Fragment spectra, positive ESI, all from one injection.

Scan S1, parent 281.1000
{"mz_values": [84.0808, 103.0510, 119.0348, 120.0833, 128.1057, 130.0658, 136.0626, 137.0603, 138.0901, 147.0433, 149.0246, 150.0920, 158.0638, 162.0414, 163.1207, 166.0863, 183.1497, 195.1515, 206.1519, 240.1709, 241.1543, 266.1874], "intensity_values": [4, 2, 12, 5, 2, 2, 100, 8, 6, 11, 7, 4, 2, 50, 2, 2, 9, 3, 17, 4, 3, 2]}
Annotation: Likely formula C10H12N6O4 ([M+H]+, ion C10H13N6O4+). It comes off at 2.4 min.
Peak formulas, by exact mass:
  136.0626: C5H6N5+
  147.0433: C7H5N3O+•
  162.0414: C6H4N5O+

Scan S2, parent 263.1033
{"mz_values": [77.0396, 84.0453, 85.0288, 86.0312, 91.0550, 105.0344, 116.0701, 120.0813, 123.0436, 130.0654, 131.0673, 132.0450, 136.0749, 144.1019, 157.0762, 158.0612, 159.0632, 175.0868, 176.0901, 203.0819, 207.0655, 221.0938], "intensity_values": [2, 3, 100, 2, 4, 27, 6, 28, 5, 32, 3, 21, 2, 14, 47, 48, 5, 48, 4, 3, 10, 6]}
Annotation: Likely formula C13H14N2O4 ([M+H]+, ion C13H15N2O4+). It comes off at 2.4 min.
Peak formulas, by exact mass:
  85.0288: C4H5O2+
  91.0550: C7H7+
  105.0344: C7H5O+
  116.0701: C5H10NO2+
  120.0813: C8H10N+
  123.0436: C7H7O2+
  130.0654: C9H8N+
  132.0450: C8H6NO+
  157.0762: C10H9N2+
  158.0612: C10H8NO+
  175.0868: C10H11N2O+ loss of C3H4O3
  207.0655: C11H11O4+ loss of C2H4N2
Possible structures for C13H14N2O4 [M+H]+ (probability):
  2-acetamido-3-(2-oxo-1,3-dihydroindol-3-yl)propanoic acid, CC(=O)NC(CC1C(=O)Nc2ccccc21)C(=O)O (0.30)
  CC(=O)N1C(C(=O)O)CC2(O)c3ccccc3NC12 (0.18)
  something else (0.52)

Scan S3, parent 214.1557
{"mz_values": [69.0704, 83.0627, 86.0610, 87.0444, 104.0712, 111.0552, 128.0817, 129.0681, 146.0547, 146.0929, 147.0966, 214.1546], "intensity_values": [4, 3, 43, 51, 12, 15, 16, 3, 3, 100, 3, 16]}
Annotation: Likely formula C10H19N3O2 ([M+H]+, ion C10H20N3O2+). It comes off at 2.4 min.
Peak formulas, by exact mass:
  86.0610: C4H8NO+
  87.0444: C4H7O2+
  104.0712: C4H10NO2+
  111.0552: C5H7N2O+
  128.0817: C5H10N3O+ loss of C5H10O
  146.0929: C5H12N3O2+ loss of C5H8
  214.1546: C10H20N3O2+ precursor
Possible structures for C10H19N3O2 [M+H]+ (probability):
  CC(C)=CCNC(N)=NCCCC(=O)O (0.21)
  N-(3-carboxypropyl)-N-(3-methyl-2-butenyl) guanidine, CC(C)=CCN(CCCC(=O)O)C(=N)N (0.10)
  CC(C)=CCOC(=O)CCCN=C(N)N (in silico) (0.06)
  something else (0.63)

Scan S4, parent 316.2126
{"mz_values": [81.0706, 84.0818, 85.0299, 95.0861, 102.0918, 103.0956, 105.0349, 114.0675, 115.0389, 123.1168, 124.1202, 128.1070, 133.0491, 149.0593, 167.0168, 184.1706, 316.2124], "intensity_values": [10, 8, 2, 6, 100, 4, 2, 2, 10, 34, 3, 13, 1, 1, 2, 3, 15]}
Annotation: Likely formula C16H29NO5 ([M+H]+, ion C16H30NO5+). Class: Fatty Acyls. It comes off at 2.5 min.
Peak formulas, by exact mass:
  81.0706: C6H9+
  84.0818: C5H10N+
  95.0861: C7H11+
  102.0918: C5H12NO+
  115.0389: C5H7O3+
  123.1168: C9H15+
  128.1070: C7H14NO+
  316.2124: C16H30NO5+ precursor
Possible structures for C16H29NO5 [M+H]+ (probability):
  COC(=O)CCC(=O)OCCN1C(C)(C)CC(O)CC1(C)C (0.11)
  CC1(C)CC(OC(=O)CCCC(=O)O)CC(C)(C)N1CCO (in silico) (0.03)
  COC(=O)CCC(=O)OC1CC(C)(C)N(CCO)C(C)(C)C1 (in silico) (0.03)
  something else (0.83)

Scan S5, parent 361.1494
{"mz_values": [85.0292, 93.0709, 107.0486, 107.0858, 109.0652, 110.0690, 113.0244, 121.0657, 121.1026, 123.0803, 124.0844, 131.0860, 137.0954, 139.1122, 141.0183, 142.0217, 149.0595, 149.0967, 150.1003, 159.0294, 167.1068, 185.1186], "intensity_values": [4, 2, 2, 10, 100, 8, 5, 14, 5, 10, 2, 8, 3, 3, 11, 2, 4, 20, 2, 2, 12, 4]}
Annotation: Likely formula C16H24O9 ([M+H]+, ion C16H25O9+). It comes off at 2.5 min.
Peak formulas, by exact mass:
  85.0292: C4H5O2+
  107.0858: C8H11+
  109.0652: C7H9O+
  113.0244: C5H5O3+
  121.0657: C8H9O+
  123.0803: C8H11O+
  131.0860: C10H11+
  141.0183: C6H5O4+
  149.0595: C9H9O2+
  149.0967: C10H13O+
  167.1068: C10H15O2+

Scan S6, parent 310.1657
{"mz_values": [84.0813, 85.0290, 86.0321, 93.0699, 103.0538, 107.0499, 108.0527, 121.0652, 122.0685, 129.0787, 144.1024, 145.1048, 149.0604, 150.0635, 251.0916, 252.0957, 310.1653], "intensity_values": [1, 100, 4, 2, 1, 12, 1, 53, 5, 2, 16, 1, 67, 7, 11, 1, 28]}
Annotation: Composition C16H24NO5+; not identified further. It comes off at 2.5 min.
Peak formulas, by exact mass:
  85.0290: C4H5O2+
  107.0499: C7H7O+
  121.0652: C8H9O+
  144.1024: C7H14NO2+
  149.0604: C9H9O2+
  251.0916: C13H15O5+ loss of C3H9N
  310.1653: C16H24NO5+ precursor

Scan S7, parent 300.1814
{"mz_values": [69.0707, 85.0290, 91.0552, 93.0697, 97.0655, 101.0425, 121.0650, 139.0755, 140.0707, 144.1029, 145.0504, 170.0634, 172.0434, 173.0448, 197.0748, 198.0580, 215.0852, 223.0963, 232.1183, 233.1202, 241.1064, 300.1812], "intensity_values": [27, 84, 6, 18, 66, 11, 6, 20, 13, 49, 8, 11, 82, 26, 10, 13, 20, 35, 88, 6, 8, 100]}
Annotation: Lipid: CAR 8:2;O (C15H25NO5, [M+H]+). It comes off at 2.5 min.
Peak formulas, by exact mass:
  69.0707: C5H9+
  85.0290: C4H5O2+
  91.0552: C7H7+
  93.0697: C7H9+
  97.0655: C6H9O+
  121.0650: C8H9O+
  139.0755: C8H11O2+
  140.0707: C7H10NO2+
  144.1029: C7H14NO2+
  145.0504: C6H9O4+
  223.0963: C12H15O4+ loss of C3H11NO
  232.1183: C10H18NO5+ loss of C5H8
  300.1812: C15H26NO5+ precursor

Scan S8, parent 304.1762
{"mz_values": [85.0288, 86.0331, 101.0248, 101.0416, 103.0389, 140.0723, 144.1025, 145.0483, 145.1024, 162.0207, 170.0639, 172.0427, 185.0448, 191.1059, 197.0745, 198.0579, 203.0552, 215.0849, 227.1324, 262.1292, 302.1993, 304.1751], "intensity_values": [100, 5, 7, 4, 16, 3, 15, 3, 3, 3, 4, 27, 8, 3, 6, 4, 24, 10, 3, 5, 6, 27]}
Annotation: Fragments are those of a acylcarnitine. Mass fits CAR 7:1;O2, C14H25NO6, as [M+H]+. It comes off at 2.6 min.
Peak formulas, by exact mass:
  85.0288: C4H5O2+
  103.0389: C4H7O3+
  144.1025: C7H14NO2+
  203.0552: C8H11O6+
  262.1292: C11H20NO6+ loss of C3H6
  304.1751: C14H26NO6+ precursor

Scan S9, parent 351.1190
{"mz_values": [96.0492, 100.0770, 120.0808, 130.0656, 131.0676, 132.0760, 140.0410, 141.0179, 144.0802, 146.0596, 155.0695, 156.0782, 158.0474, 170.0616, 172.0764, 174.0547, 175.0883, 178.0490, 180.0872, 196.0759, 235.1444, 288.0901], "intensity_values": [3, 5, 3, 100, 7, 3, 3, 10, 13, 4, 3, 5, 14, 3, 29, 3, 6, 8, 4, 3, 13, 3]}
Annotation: Likely formula C16H18N2O7 ([M+H]+, ion C16H19N2O7+). It comes off at 2.6 min.
Peak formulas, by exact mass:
  100.0770: C5H10NO+
  130.0656: C9H8N+
  141.0179: C6H5O4+
  158.0474: C9H6N2O+•
  172.0764: C11H10NO+
  235.1444: C13H19N2O2+

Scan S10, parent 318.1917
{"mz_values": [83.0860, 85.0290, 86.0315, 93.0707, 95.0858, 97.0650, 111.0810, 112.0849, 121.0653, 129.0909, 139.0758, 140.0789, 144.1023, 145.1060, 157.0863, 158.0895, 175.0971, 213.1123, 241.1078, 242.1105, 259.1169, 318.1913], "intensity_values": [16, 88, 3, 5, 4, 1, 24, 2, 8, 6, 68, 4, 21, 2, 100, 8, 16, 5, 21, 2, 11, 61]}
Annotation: CAR 8:1;O2, C15H27NO6, [M+H]+; acylcarnitine by its class-specific fragments. It comes off at 2.6 min.
Peak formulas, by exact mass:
  83.0860: C6H11+
  85.0290: C4H5O2+
  93.0707: C7H9+
  95.0858: C7H11+
  111.0810: C7H11O+
  121.0653: C8H9O+
  129.0909: C7H13O2+
  139.0758: C8H11O2+
  144.1023: C7H14NO2+
  157.0863: C8H13O3+
  175.0971: C8H15O4+
  213.1123: C11H17O4+
  241.1078: C12H17O5+ loss of C3H11NO
  318.1913: C15H28NO6+ precursor

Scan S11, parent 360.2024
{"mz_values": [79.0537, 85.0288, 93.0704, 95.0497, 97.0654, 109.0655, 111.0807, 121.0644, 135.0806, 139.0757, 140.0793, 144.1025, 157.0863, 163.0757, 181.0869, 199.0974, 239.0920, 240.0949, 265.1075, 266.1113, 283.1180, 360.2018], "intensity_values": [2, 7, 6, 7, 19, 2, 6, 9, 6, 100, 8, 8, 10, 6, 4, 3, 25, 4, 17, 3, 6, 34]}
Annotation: Composition C17H30NO7+; not identified further. Class: Fatty Acyls. It comes off at 2.7 min.
Peak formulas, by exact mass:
  85.0288: C4H5O2+
  93.0704: C7H9+
  95.0497: C6H7O+
  97.0654: C6H9O+
  111.0807: C7H11O+
  121.0644: C8H9O+
  135.0806: C9H11O+
  139.0757: C8H11O2+
  144.1025: C7H14NO2+
  157.0863: C8H13O3+
  163.0757: C10H11O2+
  181.0869: C10H13O3+
  265.1075: C14H17O5+ loss of C3H13NO2
  283.1180: C14H19O6+ loss of C3H11NO
  360.2018: C17H30NO7+ precursor

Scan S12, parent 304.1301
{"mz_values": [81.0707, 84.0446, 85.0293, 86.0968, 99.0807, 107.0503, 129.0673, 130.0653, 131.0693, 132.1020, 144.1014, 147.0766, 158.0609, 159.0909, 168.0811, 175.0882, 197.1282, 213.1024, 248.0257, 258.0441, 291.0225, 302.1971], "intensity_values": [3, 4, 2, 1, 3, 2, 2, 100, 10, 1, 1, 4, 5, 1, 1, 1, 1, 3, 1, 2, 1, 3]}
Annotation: Likely formula C15H17N3O4 ([M+H]+, ion C15H18N3O4+). Class: Carboxylic acids and derivatives. It comes off at 2.7 min.
Peak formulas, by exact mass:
  84.0446: C4H6NO+
  130.0653: C9H8N+
  147.0766: C5H11N2O3+
  158.0609: C10H8NO+
Possible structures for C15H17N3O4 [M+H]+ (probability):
  indol-3-ylacetylglutamine, NC(=O)CCC(NC(=O)Cc1c[nH]c2ccccc12)C(=O)O (0.21)
  NC(=O)C(CCC(=O)O)NC(=O)Cc1c[nH]c2ccccc12 (in silico) (0.03)
  something else (0.76)

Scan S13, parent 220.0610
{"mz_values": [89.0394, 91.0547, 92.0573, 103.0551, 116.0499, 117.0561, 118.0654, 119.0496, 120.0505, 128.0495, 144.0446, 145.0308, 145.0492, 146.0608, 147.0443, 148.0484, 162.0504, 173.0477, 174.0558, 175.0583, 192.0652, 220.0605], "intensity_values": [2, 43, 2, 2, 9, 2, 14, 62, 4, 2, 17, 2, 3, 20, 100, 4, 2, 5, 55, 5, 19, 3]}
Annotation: Composition C11H10NO4+; not identified further. It comes off at 2.7 min.
Peak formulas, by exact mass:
  91.0547: C7H7+
  116.0499: C8H6N+
  118.0654: C8H8N+
  119.0496: C8H7O+
  144.0446: C9H6NO+ loss of C2H4O3
  146.0608: C9H8NO+ loss of C2H2O3
  147.0443: C9H7O2+ loss of C2H3NO2
  174.0558: C10H8NO2+ loss of CH2O2
  192.0652: C10H10NO3+ loss of CO
  220.0605: C11H10NO4+ precursor

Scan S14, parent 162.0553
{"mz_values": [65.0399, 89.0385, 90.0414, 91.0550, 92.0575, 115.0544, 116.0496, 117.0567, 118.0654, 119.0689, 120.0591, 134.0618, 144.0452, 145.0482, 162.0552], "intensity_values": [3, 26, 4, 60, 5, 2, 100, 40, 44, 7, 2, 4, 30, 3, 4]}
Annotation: Level 2: Indole-3-carboxylic acid | C9H7NO2 | [M+H]+ | O=C(O)c1c[nH]c2ccccc12. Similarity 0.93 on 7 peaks. It comes off at 2.7 min.
Peak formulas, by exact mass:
  89.0385: C7H5+ loss of C2H3NO2
  91.0550: C7H7+ loss of C2HNO2
  116.0496: C8H6N+ loss of CH2O2
  117.0567: C8H7N+•
  118.0654: C8H8N+ loss of CO2
  144.0452: C9H6NO+ loss of H2O
  162.0552: C9H8NO2+ precursor

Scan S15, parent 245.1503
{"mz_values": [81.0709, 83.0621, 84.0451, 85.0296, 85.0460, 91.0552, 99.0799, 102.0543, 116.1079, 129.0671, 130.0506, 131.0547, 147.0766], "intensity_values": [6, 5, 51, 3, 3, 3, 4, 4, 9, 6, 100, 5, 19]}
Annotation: Level 2: C11H20N2O4 | [M+H]+ | CCCCCC(=O)NC(CCC(N)=O)C(=O)O. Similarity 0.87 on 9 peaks. It comes off at 2.7 min.
Peak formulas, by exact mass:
  84.0451: C4H6NO+
  99.0799: C6H11O+ from *C(=O)CCCCC
  102.0543: C4H8NO2+
  116.1079: C6H14NO+ from *NC(=O)CCCCC
  129.0671: C5H9N2O2+
  130.0506: C5H8NO3+ from *C(CCC(N)=O)C(=O)O
  147.0766: C5H11N2O3+ from *NC(CCC(N)=O)C(=O)O

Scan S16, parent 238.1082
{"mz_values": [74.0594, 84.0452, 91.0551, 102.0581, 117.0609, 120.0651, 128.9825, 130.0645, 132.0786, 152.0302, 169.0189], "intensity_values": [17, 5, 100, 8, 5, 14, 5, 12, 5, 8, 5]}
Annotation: Likely formula C12H15NO4 ([M+H]+, ion C12H16NO4+). Class: Carboxylic acids and derivatives. It comes off at 2.8 min.
Peak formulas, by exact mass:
  74.0594: C3H8NO+
  84.0452: C4H6NO+
  91.0551: C7H7+
  120.0651: C4H10NO3+

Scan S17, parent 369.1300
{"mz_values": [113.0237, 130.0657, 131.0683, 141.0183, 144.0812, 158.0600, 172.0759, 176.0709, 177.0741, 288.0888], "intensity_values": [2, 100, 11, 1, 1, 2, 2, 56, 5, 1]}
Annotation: Likely formula C16H17NO8 ([M+NH4]+, ion C16H21N2O8+). It comes off at 2.9 min.
Peak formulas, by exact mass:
  130.0657: C9H8N+
  176.0709: C10H10NO2+
Possible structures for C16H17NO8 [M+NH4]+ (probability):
  O=C(O)Cc1cn(C2OC(C(=O)O)C(O)C(O)C2O)c2ccccc12 (in silico) (0.13)
  Indolylacetylglucuronide, O=C(Cc1c[nH]c2ccccc12)OC1OC(C(=O)O)C(O)C(O)C1O (0.05)
  something else (0.82)

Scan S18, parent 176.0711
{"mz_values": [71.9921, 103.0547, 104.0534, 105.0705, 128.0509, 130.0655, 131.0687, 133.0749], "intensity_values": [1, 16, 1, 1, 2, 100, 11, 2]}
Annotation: Composition C10H10NO2+; not identified further. Class: Indoles and derivatives. It comes off at 2.9 min.
Peak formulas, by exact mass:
  103.0547: C8H7+ loss of C2H3NO2
  130.0655: C9H8N+ loss of CH2O2

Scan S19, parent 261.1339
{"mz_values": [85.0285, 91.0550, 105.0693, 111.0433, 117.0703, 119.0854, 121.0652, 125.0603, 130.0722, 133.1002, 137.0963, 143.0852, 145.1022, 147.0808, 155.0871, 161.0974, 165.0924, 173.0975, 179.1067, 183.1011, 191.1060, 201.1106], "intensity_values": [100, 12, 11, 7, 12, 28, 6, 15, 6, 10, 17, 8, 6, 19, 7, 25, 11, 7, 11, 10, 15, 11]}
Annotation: Likely formula C12H20O6 ([M+H]+, ion C12H21O6+). It comes off at 3.0 min.
Peak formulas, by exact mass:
  85.0285: C4H5O2+
  91.0550: C7H7+
  105.0693: C8H9+
  117.0703: C9H9+
  119.0854: C9H11+
  121.0652: C8H9O+
  125.0603: C7H9O2+
  137.0963: C9H13O+
  143.0852: C11H11+
  145.1022: C11H13+
  147.0808: C10H11O+
  161.0974: C11H13O+
  165.0924: C10H13O2+ loss of C2H8O4
  179.1067: C11H15O2+ loss of CH6O4

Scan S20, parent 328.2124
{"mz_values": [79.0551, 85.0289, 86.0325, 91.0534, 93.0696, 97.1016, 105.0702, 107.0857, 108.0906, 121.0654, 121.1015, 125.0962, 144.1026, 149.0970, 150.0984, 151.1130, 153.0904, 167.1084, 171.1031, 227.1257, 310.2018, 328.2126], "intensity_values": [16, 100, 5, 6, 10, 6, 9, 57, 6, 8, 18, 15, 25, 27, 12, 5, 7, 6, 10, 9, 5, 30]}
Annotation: Fragments are those of a acylcarnitine. Mass fits CAR 10:2;O, C17H29NO5, as [M+H]+. It comes off at 3.0 min.
Peak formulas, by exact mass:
  79.0551: C6H7+
  85.0289: C4H5O2+
  93.0696: C7H9+
  97.1016: C7H13+
  105.0702: C8H9+
  107.0857: C8H11+
  121.0654: C8H9O+
  121.1015: C9H13+
  125.0962: C8H13O+
  144.1026: C7H14NO2+
  149.0970: C10H13O+
  151.1130: C10H15O+
  310.2018: C17H28NO4+ loss of H2O
  328.2126: C17H30NO5+ precursor

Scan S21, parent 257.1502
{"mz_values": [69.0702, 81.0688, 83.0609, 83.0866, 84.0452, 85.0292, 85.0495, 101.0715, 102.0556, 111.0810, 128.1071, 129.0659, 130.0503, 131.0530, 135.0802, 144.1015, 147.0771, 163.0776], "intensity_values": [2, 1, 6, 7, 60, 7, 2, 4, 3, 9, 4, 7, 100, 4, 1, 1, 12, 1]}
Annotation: Likely formula C12H20N2O4 ([M+H]+, ion C12H21N2O4+). It comes off at 3.1 min.
Peak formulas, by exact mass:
  83.0609: C4H7N2+
  83.0866: C6H11+
  84.0452: C4H6NO+
  85.0292: C4H5O2+
  111.0810: C7H11O+
  129.0659: C5H9N2O2+
  130.0503: C5H8NO3+
  147.0771: C5H11N2O3+
Possible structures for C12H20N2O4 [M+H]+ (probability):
  N(2)-[(2E)-3-methylhex-2-enoyl]-glutamine, CCCC(C)=CC(=O)NC(CCC(N)=O)C(=O)O (0.17)
  5-amino-2-(hept-2-enoylamino)-5-oxopentanoic acid, CCCCC=CC(=O)NC(CCC(N)=O)C(=O)O (in silico) (0.06)
  something else (0.77)

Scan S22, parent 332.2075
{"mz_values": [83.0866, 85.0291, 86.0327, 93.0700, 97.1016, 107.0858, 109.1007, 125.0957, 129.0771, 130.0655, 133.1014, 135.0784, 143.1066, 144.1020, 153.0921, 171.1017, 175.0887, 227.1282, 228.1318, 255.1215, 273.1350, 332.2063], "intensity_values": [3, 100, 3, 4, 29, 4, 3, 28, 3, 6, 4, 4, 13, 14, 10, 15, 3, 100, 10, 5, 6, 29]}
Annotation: [M+H]+ of CAR 9:1;O2, C16H29NO6 (rule-based lipid annotation). It comes off at 3.1 min.
Peak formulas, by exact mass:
  85.0291: C4H5O2+
  97.1016: C7H13+
  107.0858: C8H11+
  125.0957: C8H13O+
  130.0655: C9H8N+
  143.1066: C8H15O2+
  144.1020: C7H14NO2+
  153.0921: C9H13O2+
  171.1017: C9H15O3+
  227.1282: C12H19O4+
  273.1350: C13H21O6+ loss of C3H9N
  332.2063: C16H30NO6+ precursor

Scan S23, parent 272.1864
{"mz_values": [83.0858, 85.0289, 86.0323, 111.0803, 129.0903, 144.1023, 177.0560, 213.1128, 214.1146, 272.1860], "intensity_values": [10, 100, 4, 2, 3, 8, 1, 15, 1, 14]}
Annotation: Fragments are those of a acylcarnitine. Mass fits CAR 7:1, C14H25NO4, as [M+H]+. It comes off at 3.1 min.
Peak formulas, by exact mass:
  83.0858: C6H11+
  85.0289: C4H5O2+
  144.1023: C7H14NO2+
  213.1128: C11H17O4+ loss of C3H9N
  272.1860: C14H26NO4+ precursor

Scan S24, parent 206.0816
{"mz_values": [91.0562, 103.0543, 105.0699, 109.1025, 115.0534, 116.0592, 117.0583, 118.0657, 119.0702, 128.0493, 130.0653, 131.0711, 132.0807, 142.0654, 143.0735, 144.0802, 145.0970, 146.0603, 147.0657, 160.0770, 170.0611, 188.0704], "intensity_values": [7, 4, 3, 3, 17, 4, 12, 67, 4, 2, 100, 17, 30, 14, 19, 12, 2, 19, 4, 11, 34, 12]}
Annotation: C11H11NO3, seen as [M+H]+. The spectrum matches Indolelactic acid, O=C(O)C(O)Cc1c[nH]c2ccccc12 (MSI level 2). (Organoheterocyclic compounds > Indoles and derivatives). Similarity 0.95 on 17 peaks. It comes off at 3.1 min.
Peak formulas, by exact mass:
  103.0543: C8H7+
  105.0699: C8H9+
  117.0583: C8H7N+•
  118.0657: C8H8N+ from *c1c[nH]c2ccccc12
  128.0493: C9H6N+ loss of C2H6O3
  130.0653: C9H8N+ indolylmethyl (quinolinium)
  132.0807: C9H10N+ from *Cc1c[nH]c2ccccc12
  142.0654: C10H8N+ loss of CH2O2 + H2O
  143.0735: C10H9N+•
  146.0603: C9H8NO+ loss of C2H4O2
  160.0770: C10H10NO+ loss of CH2O2
  170.0611: C11H8NO+ loss of 2 H2O
  188.0704: C11H10NO2+ loss of H2O

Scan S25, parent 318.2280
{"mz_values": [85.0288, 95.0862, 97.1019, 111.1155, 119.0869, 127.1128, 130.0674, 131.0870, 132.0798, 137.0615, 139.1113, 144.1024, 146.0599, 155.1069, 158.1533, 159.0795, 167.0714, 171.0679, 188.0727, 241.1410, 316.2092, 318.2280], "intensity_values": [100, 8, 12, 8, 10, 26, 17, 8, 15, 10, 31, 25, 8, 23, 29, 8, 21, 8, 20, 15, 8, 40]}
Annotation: Fragments are those of a acylcarnitine. Mass fits CAR 9:0;O, C16H31NO5, as [M+H]+. It comes off at 3.1 min.
Peak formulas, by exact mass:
  85.0288: C4H5O2+
  95.0862: C7H11+
  97.1019: C7H13+
  127.1128: C8H15O+
  139.1113: C9H15O+
  144.1024: C7H14NO2+
  146.0599: C9H8NO+
  155.1069: C9H15O2+
  167.0714: C9H11O3+
  318.2280: C16H32NO5+ precursor

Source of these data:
Organism or sample type: Homo sapiens
Instrument: maXis
Preparation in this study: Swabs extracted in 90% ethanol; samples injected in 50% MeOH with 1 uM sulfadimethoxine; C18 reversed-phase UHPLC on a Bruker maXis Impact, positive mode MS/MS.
Material: urine
Method: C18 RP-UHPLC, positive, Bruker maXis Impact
Treatment: before probiotic supplement
Clinical group: pregnant
Study: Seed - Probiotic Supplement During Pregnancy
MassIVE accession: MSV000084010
